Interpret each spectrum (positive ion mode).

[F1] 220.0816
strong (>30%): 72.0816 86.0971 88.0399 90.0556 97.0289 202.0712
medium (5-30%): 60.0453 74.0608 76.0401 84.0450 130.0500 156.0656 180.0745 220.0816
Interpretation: Composition C8H14NO6+; not identified further. Elutes at 8.0 min.
Annotated peaks: 60.0453: C2H6NO+ | 72.0816: C4H10N+ | 74.0608: C3H8NO+ | 76.0401: C2H6NO2+ | 84.0450: C4H6NO+ | 86.0971: C5H12N+ | 88.0399: C3H6NO2+ | 90.0556: C3H8NO2+ | 97.0289: C5H5O2+ | 130.0500: C5H8NO3+ loss of C3H6O3 | 156.0656: C7H10NO3+ loss of CH2O2 + H2O | 202.0712: C8H12NO5+ loss of H2O | 220.0816: C8H14NO6+ (precursor)

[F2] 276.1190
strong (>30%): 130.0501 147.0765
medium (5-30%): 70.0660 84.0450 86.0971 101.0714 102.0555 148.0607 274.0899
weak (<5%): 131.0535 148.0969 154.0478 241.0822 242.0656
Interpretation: Composition C10H18N3O6+; not identified further. Elutes at 8.0 min.
Annotated peaks: 70.0660: C4H8N+ | 84.0450: C4H6NO+ | 86.0971: C5H12N+ | 101.0714: C4H9N2O+ | 102.0555: C4H8NO2+ | 130.0501: C5H8NO3+ | 147.0765: C5H11N2O3+ | 148.0607: C5H10NO4+

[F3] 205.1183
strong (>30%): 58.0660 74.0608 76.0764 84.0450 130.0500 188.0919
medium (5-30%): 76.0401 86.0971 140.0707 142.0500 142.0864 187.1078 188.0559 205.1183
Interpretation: Likely formula C8H16N2O4 ([M+H]+, ion C8H17N2O4+). Elutes at 8.0 min.
Annotated peaks: 58.0660: C3H8N+ | 74.0608: C3H8NO+ | 76.0401: C2H6NO2+ | 76.0764: C3H10NO+ | 84.0450: C4H6NO+ | 86.0971: C5H12N+ | 130.0500: C5H8NO3+ loss of C3H9NO | 140.0707: C7H10NO2+ loss of CH7NO2 | 142.0500: C6H8NO3+ loss of C2H9NO | 142.0864: C7H12NO2+ loss of CH5NO2 | 187.1078: C8H15N2O3+ loss of H2O | 188.0919: C8H14NO4+ loss of NH3 | 205.1183: C8H17N2O4+ (precursor)
Candidates for C8H16N2O4 [M+H]+, with the chance of each: CC(CO)NC(CCC(N)=O)C(=O)O, p=0.13 | gamma-glutamyl-alaninol, CC(CO)NC(=O)CCC(N)C(=O)O, p=0.12 | something else, p=0.75

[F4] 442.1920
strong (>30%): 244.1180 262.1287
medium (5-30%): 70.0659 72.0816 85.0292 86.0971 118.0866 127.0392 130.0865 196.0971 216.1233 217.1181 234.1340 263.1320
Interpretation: Composition C17H32NO12+; not identified further. Elutes at 8.1 min.
Annotated peaks: 70.0659: C4H8N+ | 72.0816: C4H10N+ | 85.0292: C4H5O2+ | 86.0971: C5H12N+ | 118.0866: C5H12NO2+ | 127.0392: C6H7O3+ | 130.0865: C6H12NO2+ | 196.0971: C10H14NO3+ | 216.1233: C10H18NO4+ | 234.1340: C10H20NO5+ | 244.1180: C11H18NO5+ | 262.1287: C11H20NO6+

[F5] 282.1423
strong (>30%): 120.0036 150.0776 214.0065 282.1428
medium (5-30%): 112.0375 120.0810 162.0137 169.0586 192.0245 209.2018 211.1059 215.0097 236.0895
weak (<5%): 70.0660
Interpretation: Likely formula C11H21N3O4 ([M+Na]+, ion C11H21N3NaO4+). This ion alone may not settle the call. Elutes at 8.1 min.
Annotated peaks: 70.0660: C4H8N+ | 112.0375: C3H7NNaO2+ | 120.0810: C8H10N+ | 169.0586: C5H10N2NaO3+ | 211.1059: C8H16N2NaO3+ loss of C3H5NO | 236.0895: C10H15NNaO4+ loss of CH6N2 | 282.1428: C11H21N3NaO4+ (precursor)

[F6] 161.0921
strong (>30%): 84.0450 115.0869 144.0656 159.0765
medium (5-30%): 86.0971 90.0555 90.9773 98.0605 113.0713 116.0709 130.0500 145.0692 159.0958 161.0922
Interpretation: Composition C6H13N2O3+; not identified further. Elutes at 8.2 min.
Annotated peaks: 84.0450: C4H6NO+ loss of C2H7NO2 | 86.0971: C5H12N+ loss of CHNO3 | 90.0555: C3H8NO2+ loss of C3H5NO | 98.0605: C5H8NO+ loss of CH5NO2 | 113.0713: C5H9N2O+ loss of CH4O2 | 115.0869: C5H11N2O+ loss of CH2O2 | 116.0709: C5H10NO2+ loss of CH3NO | 130.0500: C5H8NO3+ loss of CH5N | 144.0656: C6H10NO3+ loss of NH3 | 161.0922: C6H13N2O3+ (precursor)

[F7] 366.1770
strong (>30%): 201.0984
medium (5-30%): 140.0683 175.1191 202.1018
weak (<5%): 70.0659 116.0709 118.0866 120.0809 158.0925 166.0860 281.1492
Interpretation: Likely formula C16H23N5O5 ([M+H]+, ion C16H24N5O5+). Elutes at 8.2 min.
Annotated peaks: 175.1191: C6H15N4O2+ | 201.0984: C7H13N4O3+

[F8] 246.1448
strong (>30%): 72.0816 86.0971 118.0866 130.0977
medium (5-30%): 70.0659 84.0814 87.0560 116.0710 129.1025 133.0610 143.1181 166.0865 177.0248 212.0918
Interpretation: Likely formula C10H19N3O4 ([M+H]+, ion C10H20N3O4+). Elutes at 8.2 min.
Annotated peaks: 70.0659: C4H8N+ | 72.0816: C4H10N+ | 84.0814: C5H10N+ | 86.0971: C5H12N+ | 87.0560: C3H7N2O+ | 116.0710: C5H10NO2+ | 118.0866: C5H12NO2+ | 129.1025: C6H13N2O+ | 130.0977: C5H12N3O+ | 133.0610: C4H9N2O3+ | 143.1181: C7H15N2O+ | 166.0865: C9H12NO2+ loss of CH8N2O2
Candidates for C10H19N3O4 [M+H]+, with the chance of each: Gly-Leu-Gly, CC(C)CC(NC(=O)CN)C(=O)NCC(=O)O, p=0.10 | Gly-Ile-Gly, CCC(C)C(NC(=O)CN)C(=O)NCC(=O)O, p=0.06 | something else, p=0.84

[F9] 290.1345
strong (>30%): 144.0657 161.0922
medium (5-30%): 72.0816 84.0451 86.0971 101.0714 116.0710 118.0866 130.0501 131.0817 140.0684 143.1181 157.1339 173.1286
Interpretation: Likely formula C11H19N3O6 ([M+H]+, ion C11H20N3O6+). Elutes at 8.2 min.
Annotated peaks: 72.0816: C4H10N+ | 84.0451: C4H6NO+ | 86.0971: C5H12N+ | 101.0714: C4H9N2O+ | 116.0710: C5H10NO2+ | 118.0866: C5H12NO2+ | 130.0501: C5H8NO3+ | 131.0817: C5H11N2O2+ | 143.1181: C7H15N2O+ | 144.0657: C6H10NO3+ | 157.1339: C8H17N2O+ | 161.0922: C6H13N2O3+ | 173.1286: C8H17N2O2+

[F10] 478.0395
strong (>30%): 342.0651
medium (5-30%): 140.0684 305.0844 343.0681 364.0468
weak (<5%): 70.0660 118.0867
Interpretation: No annotation. Elutes at 8.3 min.

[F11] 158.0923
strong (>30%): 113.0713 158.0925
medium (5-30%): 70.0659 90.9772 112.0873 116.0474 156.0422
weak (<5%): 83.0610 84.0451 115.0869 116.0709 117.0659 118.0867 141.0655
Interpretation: Composition C6H12N3O2+; not identified further. Elutes at 8.5 min.
Annotated peaks: 70.0659: C4H8N+ loss of C2H4N2O2 | 83.0610: C4H7N2+ loss of C2H5NO2 | 84.0451: C4H6NO+ loss of C2H6N2O | 112.0873: C5H10N3+ loss of CH2O2 | 113.0713: C5H9N2O+ loss of CH3NO | 115.0869: C5H11N2O+ loss of HNCO | 116.0709: C5H10NO2+ loss of CH2N2 | 117.0659: C4H9N2O2+ loss of C2H3N | 118.0867: C5H12NO2+ loss of CN2 | 141.0655: C6H9N2O2+ loss of NH3 | 158.0925: C6H12N3O2+ (precursor)

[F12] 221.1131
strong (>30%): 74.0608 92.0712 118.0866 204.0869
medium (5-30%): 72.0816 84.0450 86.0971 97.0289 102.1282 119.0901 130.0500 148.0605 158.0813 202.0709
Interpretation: Likely formula C8H16N2O5 ([M+H]+, ion C8H17N2O5+). Elutes at 8.5 min.
Annotated peaks: 72.0816: C4H10N+ | 74.0608: C3H8NO+ | 84.0450: C4H6NO+ | 86.0971: C5H12N+ | 92.0712: C3H10NO2+ | 97.0289: C5H5O2+ | 102.1282: C6H16N+ | 118.0866: C5H12NO2+ | 130.0500: C5H8NO3+ loss of C3H9NO2 | 148.0605: C5H10NO4+ loss of C3H7NO | 158.0813: C7H12NO3+ loss of CH5NO2 | 204.0869: C8H14NO5+ loss of NH3

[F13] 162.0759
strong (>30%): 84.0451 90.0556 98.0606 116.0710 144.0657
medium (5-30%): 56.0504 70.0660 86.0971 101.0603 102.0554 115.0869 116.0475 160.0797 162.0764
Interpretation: Composition C6H12NO4+; not identified further. Possibly formed in the source. Elutes at 8.6 min.
Annotated peaks: 56.0504: C3H6N+ | 70.0660: C4H8N+ loss of C2H4O4 | 84.0451: C4H6NO+ loss of C2H6O3 | 90.0556: C3H8NO2+ loss of C3H4O2 | 98.0606: C5H8NO+ loss of CH2O2 + H2O | 101.0603: C5H9O2+ loss of CH3NO2 | 102.0554: C4H8NO2+ loss of C2H4O2 | 116.0710: C5H10NO2+ loss of CH2O2 | 144.0657: C6H10NO3+ loss of H2O | 162.0764: C6H12NO4+ (precursor)

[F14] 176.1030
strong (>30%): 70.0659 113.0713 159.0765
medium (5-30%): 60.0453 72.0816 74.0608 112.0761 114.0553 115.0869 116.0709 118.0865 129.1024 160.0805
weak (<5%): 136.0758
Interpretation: C6H13N3O3, seen as [M+H]+; assigned to Citrulline, NC(=O)NCCCC(N)C(=O)O. Elutes at 8.6 min.
Annotated peaks: 60.0453: C2H6NO+ | 70.0659: C4H8N+ | 72.0816: C4H10N+ | 74.0608: C3H8NO+ | 113.0713: C5H9N2O+ loss of CH5NO2 | 114.0553: C5H8NO2+ loss of CH6N2O | 115.0869: C5H11N2O+ loss of CH3NO2 | 116.0709: C5H10NO2+ (piece *CCCC(N)C(=O)O) | 118.0865: C5H12NO2+ (piece *CCCC(N)C(=O)O) | 159.0765: C6H11N2O3+ loss of NH3
Candidates for C6H13N3O3 [M+H]+, with the chance of each: Citrulline, NC(=O)NCCCC(N)C(=O)O, p=0.92 | something else, p=0.08

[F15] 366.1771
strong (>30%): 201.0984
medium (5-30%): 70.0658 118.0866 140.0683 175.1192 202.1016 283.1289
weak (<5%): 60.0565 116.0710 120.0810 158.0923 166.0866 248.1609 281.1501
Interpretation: Likely formula C16H23N5O5 ([M+H]+, ion C16H24N5O5+). Elutes at 8.6 min.
Annotated peaks: 70.0658: C4H8N+ | 118.0866: C5H12NO2+ | 175.1192: C6H15N4O2+ | 201.0984: C7H13N4O3+ | 281.1501: C14H21N2O4+ loss of C2H3N3O | 283.1289: C13H19N2O5+ loss of C3H5N3

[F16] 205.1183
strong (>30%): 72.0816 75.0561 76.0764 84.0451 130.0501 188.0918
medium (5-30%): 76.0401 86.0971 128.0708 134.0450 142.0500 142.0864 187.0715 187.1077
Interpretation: Likely formula C8H16N2O4 ([M+H]+, ion C8H17N2O4+). Likely class: Carboxylic acids and derivatives. Elutes at 8.6 min.
Annotated peaks: 72.0816: C4H10N+ | 75.0561: C2H7N2O+ | 76.0401: C2H6NO2+ | 76.0764: C3H10NO+ | 84.0451: C4H6NO+ | 86.0971: C5H12N+ | 128.0708: C6H10NO2+ loss of C2H7NO2 | 130.0501: C5H8NO3+ loss of C3H9NO | 134.0450: C4H8NO4+ loss of C4H9N | 142.0500: C6H8NO3+ loss of C2H9NO | 142.0864: C7H12NO2+ loss of CH5NO2 | 187.1077: C8H15N2O3+ loss of H2O | 188.0918: C8H14NO4+ loss of NH3
Candidates for C8H16N2O4 [M+H]+, with the chance of each: CC(CO)NC(CCC(N)=O)C(=O)O, p=0.13 | gamma-glutamyl-alaninol, CC(CO)NC(=O)CCC(N)C(=O)O, p=0.12 | something else, p=0.75

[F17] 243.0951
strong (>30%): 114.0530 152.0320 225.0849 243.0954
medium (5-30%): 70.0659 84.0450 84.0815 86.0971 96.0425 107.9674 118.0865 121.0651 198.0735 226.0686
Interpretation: Likely formula C8H16N2O5 ([M+Na]+, ion C8H16N2NaO5+). Elutes at 8.6 min.
Annotated peaks: 70.0659: C4H8N+ | 84.0450: C4H6NO+ | 84.0815: C5H10N+ | 86.0971: C5H12N+ | 96.0425: C3H7NNaO+ | 114.0530: C3H9NNaO2+ | 118.0865: C5H12NO2+ | 121.0651: C8H9O+ | 152.0320: C5H7NNaO3+ loss of C3H9NO2 | 198.0735: C7H13NNaO4+ loss of CH3NO | 225.0849: C8H14N2NaO4+ loss of H2O | 226.0686: C8H13NNaO5+ loss of NH3 | 243.0954: C8H16N2NaO5+ (precursor)

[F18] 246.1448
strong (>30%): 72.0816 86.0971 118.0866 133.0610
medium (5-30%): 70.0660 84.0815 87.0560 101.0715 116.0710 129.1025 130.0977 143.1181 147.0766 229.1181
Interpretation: Likely formula C10H19N3O4 ([M+H]+, ion C10H20N3O4+). Elutes at 8.7 min.
Annotated peaks: 70.0660: C4H8N+ | 72.0816: C4H10N+ | 84.0815: C5H10N+ | 86.0971: C5H12N+ | 87.0560: C3H7N2O+ | 101.0715: C4H9N2O+ | 116.0710: C5H10NO2+ | 118.0866: C5H12NO2+ | 129.1025: C6H13N2O+ | 130.0977: C5H12N3O+ | 133.0610: C4H9N2O3+ | 143.1181: C7H15N2O+ | 147.0766: C5H11N2O3+ loss of C5H9NO | 229.1181: C10H17N2O4+ loss of NH3
Candidates for C10H19N3O4 [M+H]+, with the chance of each: Ile-Asn, CCC(C)C(N)C(=O)NC(CC(N)=O)C(=O)O, p=0.30 | leucylasparagine, CC(C)CC(N)C(=O)NC(CC(N)=O)C(=O)O, p=0.10 | something else, p=0.60

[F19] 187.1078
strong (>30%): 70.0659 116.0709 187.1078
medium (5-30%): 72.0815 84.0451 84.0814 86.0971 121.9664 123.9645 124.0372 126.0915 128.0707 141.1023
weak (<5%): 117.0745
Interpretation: Likely formula C8H14N2O3 ([M+H]+, ion C8H15N2O3+). Elutes at 8.7 min.
Annotated peaks: 70.0659: C4H8N+ | 72.0815: C4H10N+ | 84.0451: C4H6NO+ | 84.0814: C5H10N+ | 86.0971: C5H12N+ | 116.0709: C5H10NO2+ loss of C3H5NO | 126.0915: C7H12NO+ loss of CH3NO2 | 128.0707: C6H10NO2+ loss of C2H5NO | 141.1023: C7H13N2O+ loss of CH2O2 | 187.1078: C8H15N2O3+ (precursor)
Candidates for C8H14N2O3 [M+H]+, with the chance of each: Alanyl-proline, CC(N)C(=O)N1CCCC1C(=O)O, p=0.47 | 1-[2-(methylamino)acetyl]pyrrolidine-2-carboxylic acid, CNCC(=O)N1CCCC1C(=O)O, p=0.04 | something else, p=0.49

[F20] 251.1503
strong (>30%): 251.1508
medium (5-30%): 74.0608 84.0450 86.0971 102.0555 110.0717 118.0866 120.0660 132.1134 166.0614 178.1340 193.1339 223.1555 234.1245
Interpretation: Tentative composition C12H19N4O2+. Elutes at 8.7 min.
Annotated peaks: 74.0608: C3H8NO+ | 84.0450: C4H6NO+ | 86.0971: C5H12N+ | 102.0555: C4H8NO2+ | 110.0717: C5H8N3+ | 118.0866: C5H12NO2+ | 132.1134: C5H14N3O+ | 166.0614: C7H8N3O2+ loss of C5H11N | 178.1340: C10H16N3+ loss of C2H3NO2 | 193.1339: C11H17N2O+ loss of CH2N2O | 223.1555: C11H19N4O+ loss of CO | 234.1245: C12H16N3O2+ loss of NH3 | 251.1508: C12H19N4O2+ (precursor)

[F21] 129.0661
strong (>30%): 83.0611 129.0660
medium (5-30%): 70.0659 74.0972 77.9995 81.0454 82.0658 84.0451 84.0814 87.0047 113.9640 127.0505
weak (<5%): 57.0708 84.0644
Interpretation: Composition C5H9N2O2+; not identified further. Likely class: Carboxylic acids and derivatives. Elutes at 8.8 min.
Annotated peaks: 70.0659: C4H8N+ loss of CHNO2 | 81.0454: C4H5N2+ loss of CH4O2 | 83.0611: C4H7N2+ loss of CH2O2 | 84.0451: C4H6NO+ loss of CH3NO | 129.0660: C5H9N2O2+ (precursor)
Candidates, with the chance of each: Glutamine, NC(=O)CCC(N)C(=O)O as [M+H-H2O]+, p=0.30 | 2-Amino-4-cyanobutanoic acid, N#CCCC(N)C(=O)O as [M+H]+, p=0.17 | 5-amino-3,4-dihydro-2H-pyrrole-2-carboxylic acid, NC1=NC(C(=O)O)CC1 as [M+H]+, p=0.06 | something else, p=0.47

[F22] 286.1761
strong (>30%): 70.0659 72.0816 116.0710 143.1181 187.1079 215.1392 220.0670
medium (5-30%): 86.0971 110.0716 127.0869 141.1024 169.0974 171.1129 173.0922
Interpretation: Likely formula C13H23N3O4 ([M+H]+, ion C13H24N3O4+). Elutes at 8.8 min.
Annotated peaks: 70.0659: C4H8N+ | 72.0816: C4H10N+ | 86.0971: C5H12N+ | 110.0716: C5H8N3+ | 116.0710: C5H10NO2+ | 127.0869: C6H11N2O+ | 141.1024: C7H13N2O+ | 143.1181: C7H15N2O+ | 169.0974: C8H13N2O2+ | 171.1129: C8H15N2O2+ | 173.0922: C7H13N2O3+ | 187.1079: C8H15N2O3+ loss of C5H9NO | 215.1392: C10H19N2O3+ loss of C3H5NO

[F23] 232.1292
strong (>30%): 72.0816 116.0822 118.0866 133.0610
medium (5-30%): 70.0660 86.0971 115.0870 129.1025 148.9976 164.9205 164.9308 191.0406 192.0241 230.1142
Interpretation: Likely formula C9H17N3O4 ([M+H]+, ion C9H18N3O4+). Elutes at 8.8 min.
Annotated peaks: 70.0660: C4H8N+ | 72.0816: C4H10N+ | 86.0971: C5H12N+ | 115.0870: C5H11N2O+ | 116.0822: C4H10N3O+ | 118.0866: C5H12NO2+ | 129.1025: C6H13N2O+ | 133.0610: C4H9N2O3+ loss of C5H9NO

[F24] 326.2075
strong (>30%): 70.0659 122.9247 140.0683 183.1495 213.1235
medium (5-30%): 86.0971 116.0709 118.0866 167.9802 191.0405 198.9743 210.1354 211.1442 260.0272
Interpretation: Likely formula C16H27N3O4 ([M+H]+, ion C16H28N3O4+). Elutes at 8.9 min.
Annotated peaks: 70.0659: C4H8N+ | 86.0971: C5H12N+ | 116.0709: C5H10NO2+ | 118.0866: C5H12NO2+ | 183.1495: C10H19N2O+ | 211.1442: C11H19N2O2+ | 213.1235: C10H17N2O3+
Candidates for C16H27N3O4 [M+H]+, with the chance of each: Ile-Pro-Pro, CCC(C)C(N)C(=O)N1CCCC1C(=O)N1CCCC1C(=O)O, p=0.31 | Leu-Pro-Pro, CC(C)CC(N)C(=O)N1CCCC1C(=O)N1CCCC1C(=O)O, p=0.27 | Pro-Ile-Pro, CCC(C)C(NC(=O)C1CCCN1)C(=O)N1CCCC1C(=O)O, p=0.05 | something else, p=0.37

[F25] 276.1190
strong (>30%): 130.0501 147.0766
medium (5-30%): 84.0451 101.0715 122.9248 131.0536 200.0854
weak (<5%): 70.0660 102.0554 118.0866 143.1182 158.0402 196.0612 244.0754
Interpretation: Composition C10H18N3O6+; not identified further. Likely class: Carboxylic acids and derivatives. Elutes at 9.0 min.
Annotated peaks: 70.0660: C4H8N+ | 84.0451: C4H6NO+ | 101.0715: C4H9N2O+ | 102.0554: C4H8NO2+ | 130.0501: C5H8NO3+ | 147.0766: C5H11N2O3+

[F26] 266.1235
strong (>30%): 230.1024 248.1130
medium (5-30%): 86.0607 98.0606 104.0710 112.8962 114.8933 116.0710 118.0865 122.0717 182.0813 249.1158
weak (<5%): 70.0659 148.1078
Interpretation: Likely formula C10H19NO7 ([M+H]+, ion C10H20NO7+). Elutes at 9.0 min.
Annotated peaks: 70.0659: C4H8N+ | 86.0607: C4H8NO+ | 98.0606: C5H8NO+ | 104.0710: C4H10NO2+ | 116.0710: C5H10NO2+ | 118.0865: C5H12NO2+ | 182.0813: C9H12NO3+ loss of CH8O4 | 230.1024: C10H16NO5+ loss of 2 H2O | 248.1130: C10H18NO6+ loss of H2O
Candidates for C10H19NO7 [M+H]+, with the chance of each: 1-[(3-carboxypropyl)amino]-1-deoxy-fructofuranose, O=C(O)CCCNCC1(O)OC(CO)C(O)C1O, p=0.06 | O=CC(NCCCC(=O)O)C(O)C(O)C(O)CO (in silico), p=0.04 | something else, p=0.90

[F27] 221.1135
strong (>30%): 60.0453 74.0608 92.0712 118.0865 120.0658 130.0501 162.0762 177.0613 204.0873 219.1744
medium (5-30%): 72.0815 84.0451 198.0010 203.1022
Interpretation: Likely formula C8H16N2O5 ([M+H]+, ion C8H17N2O5+). Likely class: Carboxylic acids and derivatives. Elutes at 9.1 min.
Annotated peaks: 60.0453: C2H6NO+ | 72.0815: C4H10N+ | 74.0608: C3H8NO+ | 84.0451: C4H6NO+ | 92.0712: C3H10NO2+ | 118.0865: C5H12NO2+ | 120.0658: C4H10NO3+ | 130.0501: C5H8NO3+ loss of C3H9NO2 | 162.0762: C6H12NO4+ loss of C2H5NO | 204.0873: C8H14NO5+ loss of NH3

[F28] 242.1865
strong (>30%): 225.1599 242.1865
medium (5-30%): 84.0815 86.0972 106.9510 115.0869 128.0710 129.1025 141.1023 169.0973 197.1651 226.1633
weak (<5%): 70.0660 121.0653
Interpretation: Likely formula C12H23N3O2 ([M+H]+, ion C12H24N3O2+). Elutes at 9.1 min.
Annotated peaks: 84.0815: C5H10N+ | 86.0972: C5H12N+ | 115.0869: C5H11N2O+ | 128.0710: C6H10NO2+ | 129.1025: C6H13N2O+ | 141.1023: C7H13N2O+ | 169.0973: C8H13N2O2+ loss of C4H11N | 197.1651: C11H21N2O+ loss of CH3NO | 225.1599: C12H21N2O2+ loss of NH3 | 242.1865: C12H24N3O2+ (precursor)
Candidates for C12H23N3O2 [M+H]+, with the chance of each: 3-(4-aminobutyl)-6-(2-methylpropyl)piperazine-2,5-dione, CC(C)CC1NC(=O)C(CCCCN)NC1=O, p=0.40 | 3-(4-aminobutyl)-6-[(2S)-butan-2-yl]piperazine-2,5-dione, CCC(C)C1NC(=O)C(CCCCN)NC1=O (in silico), p=0.10 | something else, p=0.50

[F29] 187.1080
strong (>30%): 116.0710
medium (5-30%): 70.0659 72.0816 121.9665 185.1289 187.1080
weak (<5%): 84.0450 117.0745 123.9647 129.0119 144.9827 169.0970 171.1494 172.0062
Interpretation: Likely formula C8H14N2O3 ([M+H]+, ion C8H15N2O3+). Likely class: Carboxylic acids and derivatives. Elutes at 9.3 min.
Annotated peaks: 70.0659: C4H8N+ | 72.0816: C4H10N+ | 116.0710: C5H10NO2+ loss of C3H5NO | 187.1080: C8H15N2O3+ (precursor)
Candidates for C8H14N2O3 [M+H]+, with the chance of each: Alanyl-proline, CC(N)C(=O)N1CCCC1C(=O)O, p=0.35 | 1-[2-(methylamino)acetyl]pyrrolidine-2-carboxylic acid, CNCC(=O)N1CCCC1C(=O)O, p=0.23 | something else, p=0.42

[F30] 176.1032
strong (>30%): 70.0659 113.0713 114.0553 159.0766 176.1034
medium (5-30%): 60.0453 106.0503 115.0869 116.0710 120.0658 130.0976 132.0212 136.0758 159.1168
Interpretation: Tentative: Citrulline (C6H13N3O3, [M+H]+), C(CCNC(N)=O)C(N)C(=O)O, or a close isomer. Elutes at 9.3 min.
Annotated peaks: 70.0659: C4H8N+ | 113.0713: C5H9N2O+ loss of CH5NO2 | 114.0553: C5H8NO2+ loss of CH6N2O | 115.0869: C5H11N2O+ loss of CH3NO2 | 116.0710: C5H10NO2+ loss of CH4N2O | 130.0976: C5H12N3O+ loss of CH2O2 | 159.0766: C6H11N2O3+ loss of NH3 | 176.1034: C6H14N3O3+ (precursor)

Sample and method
Sample origin: Streptomyces nojiriensis
MS platform: Q Exactive HF
Study design: Culture extracts of Streptomyces nojiriensis JCM 3382 were profiled by LC-MS/MS and GNPS molecular networking to detect secondary metabolites such as nojirimycin, tambromycins, setomimycin and linearmycins. The three runs are replicate extracts of one strain with no comparison groups.
Sample metadata: material: culture extract; genotype: wild type; strain: JCM 3382; genome: CP071139
Project: LC-MS/MS analaysis of Streptomyces nojiriensis JCM 3382 for secondary metabolite screening
